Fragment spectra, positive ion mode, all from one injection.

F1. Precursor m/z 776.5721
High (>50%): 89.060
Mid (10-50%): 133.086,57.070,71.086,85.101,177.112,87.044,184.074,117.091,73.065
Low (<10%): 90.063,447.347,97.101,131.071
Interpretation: C38H82NO14+; most likely C38H78O14 as [M+NH4]+. No structure assigned. Class: Organooxygen compounds. Confidence 0.92. Eluted at 5.5 min.
Annotated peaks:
57.070 C4H9+
71.086 C5H11+
73.065 C4H9O+
85.101 C6H13+
87.044 C4H7O2+
89.060 C4H9O2+
97.101 C7H13+
117.091 C6H13O2+
133.086 C6H13O3+
177.112 C8H17O4+
184.074 C9H12O4+•
Ranked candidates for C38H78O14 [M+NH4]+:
CCCCCCCCCCCCOCCOCCOCCOCCOCCOCCOCCOCCOCCOCCOCCOCCOCCO 0.47
none of these 0.53

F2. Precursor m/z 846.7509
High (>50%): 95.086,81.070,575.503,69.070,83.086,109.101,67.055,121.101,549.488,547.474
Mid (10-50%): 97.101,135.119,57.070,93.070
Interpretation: [M+NH4]+ of TG 50:3, C53H96O6 (rule-based lipid annotation). Eluted at 7.4 min.
Annotated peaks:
57.070 C4H9+
67.055 C5H7+
69.070 C5H9+
81.070 C6H9+
83.086 C6H11+
93.070 C7H9+
95.086 C7H11+
97.101 C7H13+
109.101 C8H13+
121.101 C9H13+
547.474 C35H63O4+
549.488 C35H65O4+
575.503 C37H67O4+

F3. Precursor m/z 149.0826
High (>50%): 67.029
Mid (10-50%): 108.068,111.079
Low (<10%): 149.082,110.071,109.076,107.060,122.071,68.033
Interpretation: Composition C7H9N4+; not identified further. Confidence 1.00. Eluted at 7.6 min.
Annotated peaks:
67.029 C3H3N2+ (C4H6N2 lost)
107.060 C6H7N2+ (CH2N2 lost)
108.068 C6H8N2+•
109.076 C6H9N2+ (CN2 lost)
110.071 C5H8N3+ (C2HN lost)
122.071 C6H8N3+ (HCN lost)
149.082 C7H9N4+ precursor
Ranked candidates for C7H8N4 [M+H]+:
(2,6-dimethylpyrimidin-4-yl)cyanamide, Cc1cc(NC#N)nc(C)n1 0.13
(4,6-Dimethylpyrimidin-2-yl)cyanamide, Cc1cc(C)nc(NC#N)n1 0.12
5,7-dimethyl-[1,2,4]triazolo[1,5-a]pyrimidine, Cc1cc(C)n2ncnc2n1 0.09
none of these 0.66

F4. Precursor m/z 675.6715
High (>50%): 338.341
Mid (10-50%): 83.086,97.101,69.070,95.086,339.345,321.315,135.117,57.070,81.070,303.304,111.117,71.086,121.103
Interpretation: Composition C44H87N2O2+; not identified further. Confidence 0.99. Eluted at 6.2 min.
Annotated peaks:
57.070 C4H9+
69.070 C5H9+
71.086 C5H11+
81.070 C6H9+
83.086 C6H11+
95.086 C7H11+
97.101 C7H13+
111.117 C8H15+
135.117 C10H15+
303.304 C22H39+
321.315 C22H41O+
338.341 C22H44NO+

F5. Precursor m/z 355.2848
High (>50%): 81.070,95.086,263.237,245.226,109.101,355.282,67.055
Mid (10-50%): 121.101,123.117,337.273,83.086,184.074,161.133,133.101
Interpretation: Level 3: C21H38O4 | [M+H]+ | MG 18:2 or isomer. Eluted at 5.6 min.
Annotated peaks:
81.070 C6H9+
83.086 C6H11+
95.086 C7H11+
109.101 C8H13+
121.101 C9H13+
123.117 C9H15+
133.101 C10H13+
161.133 C12H17+
245.226 C18H29+
263.237 C18H31O+ (C3H8O3 lost)
337.273 C21H37O3+ (H2O lost)
355.282 C21H39O4+ precursor

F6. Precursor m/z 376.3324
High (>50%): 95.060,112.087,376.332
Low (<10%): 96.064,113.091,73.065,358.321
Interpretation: C23H42N3O+; most likely C23H41N3O as [M+H]+. No structure assigned. Class: Fatty Acyls. Confidence 0.98. Eluted at 5.2 min.
Annotated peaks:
95.060 C5H7N2+
112.087 C5H10N3+
376.332 C23H42N3O+ precursor

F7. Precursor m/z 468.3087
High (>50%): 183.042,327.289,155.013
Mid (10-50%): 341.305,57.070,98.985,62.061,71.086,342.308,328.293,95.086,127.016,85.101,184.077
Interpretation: Composition C22H47NO7P+; not identified further. Confidence 0.99. Eluted at 5.3 min.
Annotated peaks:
57.070 C4H9+
62.061 C2H8NO+
71.086 C5H11+
85.101 C6H13+
95.086 C7H11+
98.985 H4O4P+
127.016 C2H8O4P+
183.042 C5H12O5P+
184.077 C12H10NO+
327.289 C20H39O3+
341.305 C21H41O3+

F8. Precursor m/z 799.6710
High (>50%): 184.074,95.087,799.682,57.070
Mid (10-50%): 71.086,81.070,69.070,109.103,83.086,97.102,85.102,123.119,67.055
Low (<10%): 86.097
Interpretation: [M+H]+ of SM 41:2;O2, C46H91N2O6P (rule-based lipid annotation). Eluted at 7.4 min.
Annotated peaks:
57.070 C4H9+
67.055 C5H7+
69.070 C5H9+
71.086 C5H11+
81.070 C6H9+
83.086 C6H11+
85.102 C6H13+
86.097 C5H12N+
95.087 C7H11+
97.102 C7H13+
184.074 C5H15NO4P+

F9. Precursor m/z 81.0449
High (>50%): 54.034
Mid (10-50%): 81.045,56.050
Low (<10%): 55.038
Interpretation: C4H5N2+; most likely C4H4N2 as [M+H]+. No structure assigned. Confidence 0.98. Eluted at 7.7 min.
Annotated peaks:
54.034 C3H4N+ (HCN lost)
81.045 C4H5N2+ precursor
Ranked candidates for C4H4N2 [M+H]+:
Pyrimidine, c1cncnc1 0.30
Pyrazine, c1cnccn1 0.25
Pyridazine, c1ccnnc1 0.06
none of these 0.39

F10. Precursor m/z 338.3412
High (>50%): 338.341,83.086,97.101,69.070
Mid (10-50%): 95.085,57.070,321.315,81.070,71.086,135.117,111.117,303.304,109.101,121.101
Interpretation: Composition C22H44NO+; not identified further. Possibly formed in the source. Confidence 1.00. Eluted at 6.2 min.
Annotated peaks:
57.070 C4H9+
69.070 C5H9+
71.086 C5H11+
81.070 C6H9+
83.086 C6H11+
95.085 C7H11+
97.101 C7H13+
109.101 C8H13+
111.117 C8H15+
121.101 C9H13+
135.117 C10H15+
303.304 C22H39+ (H2O + NH3 lost)
321.315 C22H41O+ (NH3 lost)
338.341 C22H44NO+ precursor

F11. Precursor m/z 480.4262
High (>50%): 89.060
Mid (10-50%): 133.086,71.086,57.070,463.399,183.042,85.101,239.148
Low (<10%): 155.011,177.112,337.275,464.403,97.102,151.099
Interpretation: C26H58NO6+; most likely C26H54O6 as [M+NH4]+. No structure assigned. Confidence 0.98. Eluted at 6.0 min.
Annotated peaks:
57.070 C4H9+
71.086 C5H11+
85.101 C6H13+
239.148 C10H23O6+
463.399 C26H55O6+ (NH3 lost)
Ranked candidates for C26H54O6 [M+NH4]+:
2-[2-[2-[2-(2-hexadecoxyethoxy)ethoxy]ethoxy]ethoxy]ethanol, CCCCCCCCCCCCCCCCOCCOCCOCCOCCOCCO 0.48
none of these 0.52

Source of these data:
Organism: Mus musculus
MS platform: Q-Exactive
Study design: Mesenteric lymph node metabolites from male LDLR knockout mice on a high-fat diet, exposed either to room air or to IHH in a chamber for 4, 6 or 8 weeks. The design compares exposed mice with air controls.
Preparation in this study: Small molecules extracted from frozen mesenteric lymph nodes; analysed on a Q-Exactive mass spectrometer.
Material: mesenteric lymph node
Genotype: LDLR knockout
Latitude and longitude as deposited: 32.84 N, 117.26 W
Treatment: room air control
Time: 4 weeks
Medium: high-fat diet
Title: Mouse Mesenteric Lymph Node Metabolites
Accession: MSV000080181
